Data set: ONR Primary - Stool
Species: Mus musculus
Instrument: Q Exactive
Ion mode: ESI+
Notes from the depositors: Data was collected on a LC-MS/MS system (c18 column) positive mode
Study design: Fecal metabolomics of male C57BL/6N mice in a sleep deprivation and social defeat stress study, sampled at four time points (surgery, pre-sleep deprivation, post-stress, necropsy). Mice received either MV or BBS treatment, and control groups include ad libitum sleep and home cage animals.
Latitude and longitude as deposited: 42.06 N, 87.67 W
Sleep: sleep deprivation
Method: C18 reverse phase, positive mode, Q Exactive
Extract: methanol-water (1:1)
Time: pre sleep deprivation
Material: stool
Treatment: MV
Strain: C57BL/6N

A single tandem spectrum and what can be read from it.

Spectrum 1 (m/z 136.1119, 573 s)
>50%: 136.1119 [precursor] | 4-15%: 121.0888 [C8H11N+•] | <4%: 94.0648 [C6H8N+]	91.0544 [C7H7+]	109.0761	54.0343 [C3H4N+]	107.0850 [C8H11+]	103.1295	55.0550 [C4H7+]

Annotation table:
1 (136.1119): Composition C9H14N+; not identified further.
